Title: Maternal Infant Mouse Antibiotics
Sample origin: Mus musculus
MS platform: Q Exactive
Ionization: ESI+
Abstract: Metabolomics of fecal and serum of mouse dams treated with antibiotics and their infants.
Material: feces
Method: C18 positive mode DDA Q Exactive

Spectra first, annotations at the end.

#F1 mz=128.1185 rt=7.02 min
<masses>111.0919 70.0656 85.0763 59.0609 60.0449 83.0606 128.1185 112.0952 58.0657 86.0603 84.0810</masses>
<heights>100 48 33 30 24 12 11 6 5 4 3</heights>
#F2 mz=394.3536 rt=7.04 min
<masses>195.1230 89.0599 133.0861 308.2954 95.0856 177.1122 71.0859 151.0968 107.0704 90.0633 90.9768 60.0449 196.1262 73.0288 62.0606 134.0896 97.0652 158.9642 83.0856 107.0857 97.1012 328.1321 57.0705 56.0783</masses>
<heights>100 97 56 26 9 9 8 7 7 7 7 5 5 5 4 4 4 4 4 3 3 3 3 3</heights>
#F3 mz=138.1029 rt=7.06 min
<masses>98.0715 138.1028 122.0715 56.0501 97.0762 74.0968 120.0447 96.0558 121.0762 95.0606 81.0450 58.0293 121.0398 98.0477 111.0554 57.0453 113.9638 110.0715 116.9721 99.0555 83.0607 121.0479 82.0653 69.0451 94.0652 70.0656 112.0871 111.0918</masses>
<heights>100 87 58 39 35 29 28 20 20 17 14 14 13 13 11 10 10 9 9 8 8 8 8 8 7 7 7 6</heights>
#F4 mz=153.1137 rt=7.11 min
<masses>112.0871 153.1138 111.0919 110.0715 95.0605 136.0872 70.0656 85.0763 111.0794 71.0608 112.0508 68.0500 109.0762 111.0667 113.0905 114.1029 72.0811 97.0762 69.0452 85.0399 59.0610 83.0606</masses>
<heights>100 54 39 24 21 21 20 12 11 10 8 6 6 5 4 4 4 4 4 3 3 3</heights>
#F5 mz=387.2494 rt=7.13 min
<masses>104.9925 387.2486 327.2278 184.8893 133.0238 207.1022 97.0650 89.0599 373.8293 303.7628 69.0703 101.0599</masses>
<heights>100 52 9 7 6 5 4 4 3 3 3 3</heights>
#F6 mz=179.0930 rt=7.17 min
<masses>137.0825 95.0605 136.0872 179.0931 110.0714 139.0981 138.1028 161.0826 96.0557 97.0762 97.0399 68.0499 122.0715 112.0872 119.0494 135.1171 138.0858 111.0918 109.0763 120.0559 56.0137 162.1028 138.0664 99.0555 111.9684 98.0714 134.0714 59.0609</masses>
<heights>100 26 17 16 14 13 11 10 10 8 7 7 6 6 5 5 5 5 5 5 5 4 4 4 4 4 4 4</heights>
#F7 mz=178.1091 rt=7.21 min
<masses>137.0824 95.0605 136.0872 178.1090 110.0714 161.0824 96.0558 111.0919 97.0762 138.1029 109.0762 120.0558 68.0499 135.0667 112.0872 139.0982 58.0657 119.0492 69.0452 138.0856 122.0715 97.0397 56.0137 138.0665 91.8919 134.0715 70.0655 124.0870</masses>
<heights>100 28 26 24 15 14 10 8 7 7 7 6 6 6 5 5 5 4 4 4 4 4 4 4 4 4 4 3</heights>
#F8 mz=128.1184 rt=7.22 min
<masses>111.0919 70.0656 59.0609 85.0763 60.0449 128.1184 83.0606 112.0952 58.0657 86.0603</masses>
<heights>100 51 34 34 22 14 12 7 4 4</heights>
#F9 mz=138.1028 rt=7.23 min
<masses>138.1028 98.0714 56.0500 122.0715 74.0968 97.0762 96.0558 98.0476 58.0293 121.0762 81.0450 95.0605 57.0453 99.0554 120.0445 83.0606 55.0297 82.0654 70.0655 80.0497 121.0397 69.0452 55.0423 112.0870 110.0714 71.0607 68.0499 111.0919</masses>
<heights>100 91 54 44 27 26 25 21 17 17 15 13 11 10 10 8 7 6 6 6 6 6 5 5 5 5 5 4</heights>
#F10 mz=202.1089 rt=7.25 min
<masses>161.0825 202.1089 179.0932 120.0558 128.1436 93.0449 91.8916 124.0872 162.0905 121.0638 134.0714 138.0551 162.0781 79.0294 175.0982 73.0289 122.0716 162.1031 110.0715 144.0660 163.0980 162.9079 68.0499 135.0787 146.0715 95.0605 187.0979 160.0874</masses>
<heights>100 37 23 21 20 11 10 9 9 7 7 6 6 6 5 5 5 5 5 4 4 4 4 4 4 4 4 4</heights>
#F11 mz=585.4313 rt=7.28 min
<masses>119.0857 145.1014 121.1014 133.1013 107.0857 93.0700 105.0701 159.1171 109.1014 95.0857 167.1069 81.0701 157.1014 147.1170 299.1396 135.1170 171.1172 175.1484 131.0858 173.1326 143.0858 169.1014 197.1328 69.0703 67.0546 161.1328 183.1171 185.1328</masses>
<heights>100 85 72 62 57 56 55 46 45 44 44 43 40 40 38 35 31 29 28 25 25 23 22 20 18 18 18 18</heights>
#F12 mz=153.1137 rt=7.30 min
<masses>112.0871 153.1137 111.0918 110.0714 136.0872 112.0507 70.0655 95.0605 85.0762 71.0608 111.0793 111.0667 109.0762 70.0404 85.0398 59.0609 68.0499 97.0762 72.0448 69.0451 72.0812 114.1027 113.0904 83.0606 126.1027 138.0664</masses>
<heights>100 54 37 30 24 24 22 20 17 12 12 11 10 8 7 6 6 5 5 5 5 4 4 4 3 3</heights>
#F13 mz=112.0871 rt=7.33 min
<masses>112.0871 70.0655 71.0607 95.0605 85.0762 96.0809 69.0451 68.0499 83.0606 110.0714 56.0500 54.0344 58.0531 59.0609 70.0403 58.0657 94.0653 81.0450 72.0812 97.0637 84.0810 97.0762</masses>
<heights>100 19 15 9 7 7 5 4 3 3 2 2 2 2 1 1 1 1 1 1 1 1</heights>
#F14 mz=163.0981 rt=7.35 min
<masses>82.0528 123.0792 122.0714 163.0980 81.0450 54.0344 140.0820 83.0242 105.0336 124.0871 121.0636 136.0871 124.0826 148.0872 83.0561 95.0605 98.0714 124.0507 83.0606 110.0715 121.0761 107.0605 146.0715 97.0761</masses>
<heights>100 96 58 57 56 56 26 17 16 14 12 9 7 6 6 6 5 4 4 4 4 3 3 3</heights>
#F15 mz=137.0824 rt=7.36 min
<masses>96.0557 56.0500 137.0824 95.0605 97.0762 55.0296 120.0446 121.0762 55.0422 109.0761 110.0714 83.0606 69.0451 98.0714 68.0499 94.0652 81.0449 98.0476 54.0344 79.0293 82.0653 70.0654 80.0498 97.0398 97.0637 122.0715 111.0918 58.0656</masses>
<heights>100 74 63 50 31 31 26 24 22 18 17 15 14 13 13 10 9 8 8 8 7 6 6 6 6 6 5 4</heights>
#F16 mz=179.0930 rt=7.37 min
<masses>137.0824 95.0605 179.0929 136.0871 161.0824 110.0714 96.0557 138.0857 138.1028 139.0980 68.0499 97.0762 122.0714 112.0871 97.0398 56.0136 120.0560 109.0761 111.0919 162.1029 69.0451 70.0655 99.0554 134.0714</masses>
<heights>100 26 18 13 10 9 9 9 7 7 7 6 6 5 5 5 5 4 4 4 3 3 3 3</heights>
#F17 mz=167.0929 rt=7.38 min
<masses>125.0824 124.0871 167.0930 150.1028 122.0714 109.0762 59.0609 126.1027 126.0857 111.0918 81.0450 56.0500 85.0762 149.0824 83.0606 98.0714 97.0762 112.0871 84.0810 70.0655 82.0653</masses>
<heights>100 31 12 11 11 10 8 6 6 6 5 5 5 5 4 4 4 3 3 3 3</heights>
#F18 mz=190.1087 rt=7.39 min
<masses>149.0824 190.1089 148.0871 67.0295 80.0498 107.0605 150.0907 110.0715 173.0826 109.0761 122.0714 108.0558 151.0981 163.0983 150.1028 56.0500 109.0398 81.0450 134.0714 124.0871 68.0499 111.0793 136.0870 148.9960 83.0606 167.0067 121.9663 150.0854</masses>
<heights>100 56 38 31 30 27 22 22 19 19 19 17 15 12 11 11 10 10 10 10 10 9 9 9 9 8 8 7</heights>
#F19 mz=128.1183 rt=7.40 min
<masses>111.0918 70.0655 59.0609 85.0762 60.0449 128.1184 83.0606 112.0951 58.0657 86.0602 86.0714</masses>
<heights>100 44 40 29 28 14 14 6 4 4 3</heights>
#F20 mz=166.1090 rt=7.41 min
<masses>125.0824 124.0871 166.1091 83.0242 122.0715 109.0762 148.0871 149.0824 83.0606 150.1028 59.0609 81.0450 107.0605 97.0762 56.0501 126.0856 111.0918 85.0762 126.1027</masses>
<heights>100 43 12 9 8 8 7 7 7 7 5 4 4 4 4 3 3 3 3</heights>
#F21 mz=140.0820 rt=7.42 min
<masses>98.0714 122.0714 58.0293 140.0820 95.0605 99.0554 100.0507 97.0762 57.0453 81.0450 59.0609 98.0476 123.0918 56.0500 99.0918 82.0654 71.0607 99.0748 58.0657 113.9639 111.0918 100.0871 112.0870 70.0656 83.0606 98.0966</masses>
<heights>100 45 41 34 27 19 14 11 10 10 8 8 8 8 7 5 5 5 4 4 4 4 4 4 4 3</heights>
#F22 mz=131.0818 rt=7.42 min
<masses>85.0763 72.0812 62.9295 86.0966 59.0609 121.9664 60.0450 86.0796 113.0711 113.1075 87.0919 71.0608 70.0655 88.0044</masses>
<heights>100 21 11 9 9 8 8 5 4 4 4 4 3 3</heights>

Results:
F1 (128.1185): Ion formula C6H14N3+; adduct and structure open.
Candidates for C6H13N3 [M+H]+, with the chance of each: 2-(2-methyl-4,5-dihydroimidazol-1-yl)ethanamine, CC1=NCCN1CCN 10% | not listed 90%
Annotated peaks: 58.0657 C3H8N+ (loss of C3H6N2) | 59.0609 C2H7N2+ (loss of C4H7N) | 70.0656 C4H8N+ (loss of C2H6N2) | 83.0606 C4H7N2+ (loss of C2H7N) | 85.0763 C4H9N2+ (loss of C2H5N) | 111.0919 C6H11N2+ (loss of NH3) | 128.1185 precursor
F2 (394.3536): Ion formula C21H48NO5+; adduct and structure open. Likely class: Organooxygen compounds. Confidence 1.00.
Annotated peaks: 71.0859 C5H11+ | 73.0288 C3H5O2+ | 95.0856 C7H11+ | 107.0704 C4H11O3+ | 151.0968 C6H15O4+ | 195.1230 C8H19O5+ (loss of C13H29N) | 308.2954 C20H38NO+ (loss of CH10O4)
F3 (138.1029): Ion formula C7H12N3+; adduct and structure open.
Annotated peaks: 56.0501 C3H6N+ (loss of C4H6N2) | 57.0453 C2H5N2+ (loss of C5H7N) | 69.0451 C3H5N2+ (loss of C4H7N) | 70.0656 C4H8N+ (loss of C3H4N2) | 81.0450 C4H5N2+ (loss of C3H7N) | 82.0653 C5H8N+ (loss of C2H4N2) | 83.0607 C4H7N2+ (loss of C3H5N) | 94.0652 C6H8N+ (loss of CH4N2) | 95.0606 C5H7N2+ (loss of C2H5N) | 96.0558 C4H6N3+ (loss of C3H6) | 97.0762 C5H9N2+ (loss of C2H3N) | 98.0715 C4H8N3+ (loss of C3H4) | 110.0715 C5H8N3+ (loss of C2H4) | 111.0918 C6H11N2+ (loss of HCN) | 112.0871 C5H10N3+ (loss of C2H2) | 121.0762 C7H9N2+ (loss of NH3) | 122.0715 C6H8N3+ (loss of CH4) | 138.1028 precursor
F4 (153.1137): Ion formula C7H13N4+; adduct and structure open.
Annotated peaks: 68.0500 C4H6N+ (loss of C3H7N3) | 70.0656 C4H8N+ (loss of C3H5N3) | 71.0608 C3H7N2+ (loss of C4H6N2) | 72.0811 C4H10N+ (loss of C3H3N3) | 85.0763 C4H9N2+ (loss of C3H4N2) | 95.0605 C5H7N2+ (loss of C2H6N2) | 109.0762 C6H9N2+ (loss of CH4N2) | 110.0715 C5H8N3+ (loss of C2H5N) | 111.0667 C4H7N4+ (loss of C3H6) | 111.0919 C6H11N2+ (loss of CH2N2) | 112.0871 C5H10N3+ (loss of C2H3N) | 114.1029 C5H12N3+ (loss of C2HN) | 136.0872 C7H10N3+ (loss of NH3) | 153.1138 precursor
F5 (387.2494): Unassigned.
F6 (179.0930): Ion formula C8H11N4O+; adduct and structure open.
Annotated peaks: 56.0137 C2H2NO+ (loss of C6H9N3) | 68.0499 C4H6N+ (loss of C4H5N3O) | 95.0605 C5H7N2+ (loss of C3H4N2O) | 96.0557 C4H6N3+ (loss of C4H5NO) | 97.0399 C4H5N2O+ (loss of C4H6N2) | 97.0762 C5H9N2+ (loss of C3H2N2O) | 99.0555 C4H7N2O+ (loss of C4H4N2) | 109.0763 C6H9N2+ (loss of C2H2N2O) | 110.0714 C5H8N3+ (loss of C3H3NO) | 111.0918 C6H11N2+ (loss of C2N2O) | 112.0872 C5H10N3+ (loss of C3HNO) | 120.0559 C6H6N3+ (loss of C2H5NO) | 122.0715 C6H8N3+ (loss of C2H3NO) | 136.0872 C7H10N3+ (loss of HNCO) | 137.0825 C6H9N4+ (loss of C2H2O) | 138.0664 C6H8N3O+ (loss of C2H3N) | 161.0826 C8H9N4+ (loss of H2O) | 179.0931 precursor
F7 (178.1091): Ion formula C8H12N5+; adduct and structure open. Confidence 1.00.
Annotated peaks: 58.0657 C3H8N+ (loss of C5H4N4) | 68.0499 C4H6N+ (loss of C4H6N4) | 69.0452 C3H5N2+ (loss of C5H7N3) | 95.0605 C5H7N2+ (loss of C3H5N3) | 96.0558 C4H6N3+ (loss of C4H6N2) | 97.0762 C5H9N2+ (loss of C3H3N3) | 109.0762 C6H9N2+ (loss of C2H3N3) | 110.0714 C5H8N3+ (loss of C3H4N2) | 111.0919 C6H11N2+ (loss of C2HN3) | 112.0872 C5H10N3+ (loss of C3H2N2) | 120.0558 C6H6N3+ (loss of C2H6N2) | 122.0715 C6H8N3+ (loss of C2H4N2) | 135.0667 C6H7N4+ (loss of C2H5N) | 136.0872 C7H10N3+ (loss of CH2N2) | 137.0824 C6H9N4+ (loss of C2H3N) | 138.1029 C7H12N3+ (loss of CN2) | 139.0982 C6H11N4+ (loss of C2HN) | 161.0824 C8H9N4+ (loss of NH3) | 178.1090 precursor
F8 (128.1184): Ion formula C6H14N3+; adduct and structure open. Confidence 1.00.
Candidates for C6H13N3 [M+H]+, with the chance of each: 2-(2-methyl-4,5-dihydroimidazol-1-yl)ethanamine, CC1=NCCN1CCN 10% | not listed 90%
Annotated peaks: 59.0609 C2H7N2+ (loss of C4H7N) | 70.0656 C4H8N+ (loss of C2H6N2) | 83.0606 C4H7N2+ (loss of C2H7N) | 85.0763 C4H9N2+ (loss of C2H5N) | 111.0919 C6H11N2+ (loss of NH3) | 128.1184 precursor
F9 (138.1028): Ion formula C7H12N3+; adduct and structure open.
Annotated peaks: 55.0297 C2H3N2+ (loss of C5H9N) | 56.0500 C3H6N+ (loss of C4H6N2) | 57.0453 C2H5N2+ (loss of C5H7N) | 68.0499 C4H6N+ (loss of C3H6N2) | 69.0452 C3H5N2+ (loss of C4H7N) | 70.0655 C4H8N+ (loss of C3H4N2) | 71.0607 C3H7N2+ (loss of C4H5N) | 80.0497 C5H6N+ (loss of C2H6N2) | 81.0450 C4H5N2+ (loss of C3H7N) | 82.0654 C5H8N+ (loss of C2H4N2) | 83.0606 C4H7N2+ (loss of C3H5N) | 95.0605 C5H7N2+ (loss of C2H5N) | 96.0558 C4H6N3+ (loss of C3H6) | 97.0762 C5H9N2+ (loss of C2H3N) | 98.0714 C4H8N3+ (loss of C3H4) | 110.0714 C5H8N3+ (loss of C2H4) | 111.0919 C6H11N2+ (loss of HCN) | 112.0870 C5H10N3+ (loss of C2H2) | 121.0762 C7H9N2+ (loss of NH3) | 122.0715 C6H8N3+ (loss of CH4) | 138.1028 precursor
F10 (202.1089): Ion formula C10H12N5+; adduct and structure open. Confidence 0.98.
Annotated peaks: 68.0499 C4H6N+ (loss of C6H6N4) | 79.0294 C4H3N2+ (loss of C6H9N3) | 93.0449 C5H5N2+ (loss of C5H7N3) | 110.0715 C5H8N3+ (loss of C5H4N2) | 120.0558 C6H6N3+ (loss of C4H6N2) | 122.0716 C6H8N3+ (loss of C4H4N2) | 124.0872 C6H10N3+ (loss of C4H2N2) | 134.0714 C7H8N3+ (loss of C3H4N2) | 161.0825 C8H9N4+ (loss of C2H3N) | 162.0781 C7H8N5+ (loss of C3H4) | 162.1031 C9H12N3+ (loss of CN2) | 163.0980 C8H11N4+ (loss of C2HN) | 175.0982 C9H11N4+ (loss of HCN) | 202.1089 precursor
F11 (585.4313): [M+H]+ of C40H56O3. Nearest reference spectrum Antheraxanthin, C1(O)CC(C)(C)C2(C=CC(C)=CC=CC(C)=CC=CC=C(C)C=CC=C(C)C=CC3=C(C)CC(O)CC3(C)C)OC2(C)C1; the fit is partial, so an isomer is as likely. (Lipids and lipid-like molecules / Prenol lipids).
Annotated peaks: 93.0700 C7H9+ | 95.0857 C7H11+ | 105.0701 C8H9+ | 107.0857 C8H11+ | 109.1014 C8H13+ | 119.0857 C9H11+ | 131.0858 C10H11+ | 133.1013 C10H13+ | 135.1170 C10H15+ | 143.0858 C11H11+ | 145.1014 C11H13+ | 147.1170 C11H15+ | 157.1014 C12H13+ | 159.1171 C12H15+ | 161.1328 C12H17+ | 169.1014 C13H13+ | 171.1172 C13H15+ | 173.1326 C13H17+ | 175.1484 C13H19+ | 183.1171 C14H15+ | 185.1328 C14H17+ | 197.1328 C15H17+
F12 (153.1137): Ion formula C7H13N4+; adduct and structure open. Confidence 0.98.
Annotated peaks: 59.0609 C2H7N2+ (loss of C5H6N2) | 68.0499 C4H6N+ (loss of C3H7N3) | 69.0451 C3H5N2+ (loss of C4H8N2) | 70.0655 C4H8N+ (loss of C3H5N3) | 71.0608 C3H7N2+ (loss of C4H6N2) | 72.0812 C4H10N+ (loss of C3H3N3) | 85.0762 C4H9N2+ (loss of C3H4N2) | 95.0605 C5H7N2+ (loss of C2H6N2) | 97.0762 C5H9N2+ (loss of C2H4N2) | 109.0762 C6H9N2+ (loss of CH4N2) | 110.0714 C5H8N3+ (loss of C2H5N) | 111.0667 C4H7N4+ (loss of C3H6) | 111.0918 C6H11N2+ (loss of CH2N2) | 112.0871 C5H10N3+ (loss of C2H3N) | 114.1027 C5H12N3+ (loss of C2HN) | 136.0872 C7H10N3+ (loss of NH3) | 153.1137 precursor
F13 (112.0871): Ion formula C5H10N3+; adduct and structure open.
Annotated peaks: 54.0344 C3H4N+ (loss of C2H6N2) | 56.0500 C3H6N+ (loss of C2H4N2) | 58.0657 C3H8N+ (loss of C2H2N2) | 59.0609 C2H7N2+ (loss of C3H3N) | 68.0499 C4H6N+ (loss of CH4N2) | 69.0451 C3H5N2+ (loss of C2H5N) | 70.0655 C4H8N+ (loss of CH2N2) | 71.0607 C3H7N2+ (loss of C2H3N) | 72.0812 C4H10N+ (loss of CN2) | 81.0450 C4H5N2+ (loss of CH5N) | 83.0606 C4H7N2+ (loss of CH3N) | 85.0762 C4H9N2+ (loss of HCN) | 95.0605 C5H7N2+ (loss of NH3) | 112.0871 precursor
F14 (163.0981): Ion formula C8H11N4+; adduct and structure open.
Annotated peaks: 54.0344 C3H4N+ (loss of C5H7N3) | 81.0450 C4H5N2+ (loss of C4H6N2) | 83.0606 C4H7N2+ (loss of C4H4N2) | 95.0605 C5H7N2+ (loss of C3H4N2) | 98.0714 C4H8N3+ (loss of C4H3N) | 121.0636 C6H7N3+• | 122.0714 C6H8N3+ (loss of C2H3N) | 123.0792 C6H9N3+• | 124.0871 C6H10N3+ (loss of C2HN) | 136.0871 C7H10N3+ (loss of HCN) | 163.0980 precursor
F15 (137.0824): Ion formula C6H9N4+; adduct and structure open.
Annotated peaks: 54.0344 C3H4N+ (loss of C3H5N3) | 55.0296 C2H3N2+ (loss of C4H6N2) | 56.0500 C3H6N+ (loss of C3H3N3) | 68.0499 C4H6N+ (loss of C2H3N3) | 69.0451 C3H5N2+ (loss of C3H4N2) | 70.0654 C4H8N+ (loss of C2HN3) | 79.0293 C4H3N2+ (loss of C2H6N2) | 80.0498 C5H6N+ (loss of CH3N3) | 81.0449 C4H5N2+ (loss of C2H4N2) | 82.0653 C5H8N+ (loss of CHN3) | 83.0606 C4H7N2+ (loss of C2H2N2) | 95.0605 C5H7N2+ (loss of CH2N2) | 96.0557 C4H6N3+ (loss of C2H3N) | 97.0762 C5H9N2+ (loss of CN2) | 98.0714 C4H8N3+ (loss of C2HN) | 110.0714 C5H8N3+ (loss of HCN) | 137.0824 precursor
F16 (179.0930): Ion formula C8H11N4O+; adduct and structure open. Confidence 0.96.
Annotated peaks: 56.0136 C2H2NO+ (loss of C6H9N3) | 68.0499 C4H6N+ (loss of C4H5N3O) | 95.0605 C5H7N2+ (loss of C3H4N2O) | 96.0557 C4H6N3+ (loss of C4H5NO) | 97.0398 C4H5N2O+ (loss of C4H6N2) | 97.0762 C5H9N2+ (loss of C3H2N2O) | 109.0761 C6H9N2+ (loss of C2H2N2O) | 110.0714 C5H8N3+ (loss of C3H3NO) | 112.0871 C5H10N3+ (loss of C3HNO) | 120.0560 C6H6N3+ (loss of C2H5NO) | 122.0714 C6H8N3+ (loss of C2H3NO) | 136.0871 C7H10N3+ (loss of HNCO) | 137.0824 C6H9N4+ (loss of C2H2O) | 161.0824 C8H9N4+ (loss of H2O) | 179.0929 precursor
F17 (167.0929): Ion formula C7H11N4O+; adduct and structure open. Likely class: Organonitrogen compounds.
Annotated peaks: 56.0500 C3H6N+ (loss of C4H5N3O) | 59.0609 C2H7N2+ (loss of C5H4N2O) | 81.0450 C4H5N2+ (loss of C3H6N2O) | 83.0606 C4H7N2+ (loss of C3H4N2O) | 85.0762 C4H9N2+ (loss of C3H2N2O) | 98.0714 C4H8N3+ (loss of C3H3NO) | 109.0762 C6H9N2+ (loss of CH2N2O) | 111.0918 C6H11N2+ (loss of CN2O) | 122.0714 C6H8N3+ (loss of CH3NO) | 124.0871 C6H10N3+ (loss of HNCO) | 125.0824 C5H9N4+ (loss of C2H2O) | 149.0824 C7H9N4+ (loss of H2O) | 167.0930 precursor
F18 (190.1087): Ion formula C9H12N5+; adduct and structure open.
Annotated peaks: 56.0500 C3H6N+ (loss of C6H6N4) | 67.0295 C3H3N2+ (loss of C6H9N3) | 68.0499 C4H6N+ (loss of C5H6N4) | 80.0498 C5H6N+ (loss of C4H6N4) | 81.0450 C4H5N2+ (loss of C5H7N3) | 83.0606 C4H7N2+ (loss of C5H5N3) | 107.0605 C6H7N2+ (loss of C3H5N3) | 108.0558 C5H6N3+ (loss of C4H6N2) | 109.0761 C6H9N2+ (loss of C3H3N3) | 110.0715 C5H8N3+ (loss of C4H4N2) | 122.0714 C6H8N3+ (loss of C3H4N2) | 124.0871 C6H10N3+ (loss of C3H2N2) | 134.0714 C7H8N3+ (loss of C2H4N2) | 136.0870 C7H10N3+ (loss of C2H2N2) | 148.0871 C8H10N3+ (loss of CH2N2) | 149.0824 C7H9N4+ (loss of C2H3N) | 150.0907 C7H10N4+• | 150.1028 C8H12N3+ (loss of CN2) | 151.0981 C7H11N4+ (loss of C2HN) | 163.0983 C8H11N4+ (loss of HCN) | 173.0826 C9H9N4+ (loss of NH3) | 190.1089 precursor
F19 (128.1183): Ion formula C6H14N3+; adduct and structure open.
Candidates for C6H13N3 [M+H]+, with the chance of each: 2-(2-methyl-4,5-dihydroimidazol-1-yl)ethanamine, CC1=NCCN1CCN 10% | not listed 90%
Annotated peaks: 58.0657 C3H8N+ (loss of C3H6N2) | 59.0609 C2H7N2+ (loss of C4H7N) | 70.0655 C4H8N+ (loss of C2H6N2) | 83.0606 C4H7N2+ (loss of C2H7N) | 85.0762 C4H9N2+ (loss of C2H5N) | 111.0918 C6H11N2+ (loss of NH3) | 128.1184 precursor
F20 (166.1090): Ion formula C7H12N5+; adduct and structure open. Confidence 1.00.
Annotated peaks: 59.0609 C2H7N2+ (loss of C5H5N3) | 81.0450 C4H5N2+ (loss of C3H7N3) | 83.0606 C4H7N2+ (loss of C3H5N3) | 109.0762 C6H9N2+ (loss of CH3N3) | 122.0715 C6H8N3+ (loss of CH4N2) | 124.0871 C6H10N3+ (loss of CH2N2) | 125.0824 C5H9N4+ (loss of C2H3N) | 149.0824 C7H9N4+ (loss of NH3) | 166.1091 precursor
F21 (140.0820): Ion formula C6H10N3O+; adduct and structure open.
Annotated peaks: 56.0500 C3H6N+ (loss of C3H4N2O) | 57.0453 C2H5N2+ (loss of C4H5NO) | 58.0293 C2H4NO+ (loss of C4H6N2) | 58.0657 C3H8N+ (loss of C3H2N2O) | 59.0609 C2H7N2+ (loss of C4H3NO) | 71.0607 C3H7N2+ (loss of C3H3NO) | 81.0450 C4H5N2+ (loss of C2H5NO) | 82.0654 C5H8N+ (loss of CH2N2O) | 95.0605 C5H7N2+ (loss of CH3NO) | 97.0762 C5H9N2+ (loss of HNCO) | 98.0714 C4H8N3+ (loss of C2H2O) | 99.0554 C4H7N2O+ (loss of C2H3N) | 100.0507 C3H6N3O+ (loss of C3H4) | 122.0714 C6H8N3+ (loss of H2O) | 140.0820 precursor
F22 (131.0818): Likely formula C5H10N2O2 ([M+H]+, ion C5H11N2O2+). Confidence 0.92.
Annotated peaks: 59.0609 C2H7N2+ (loss of C3H4O2) | 60.0450 C2H6NO+ (loss of C3H5NO) | 72.0812 C4H10N+ (loss of CHNO2) | 85.0763 C4H9N2+ (loss of CH2O2) | 87.0919 C4H11N2+ (loss of CO2) | 113.0711 C5H9N2O+ (loss of H2O)
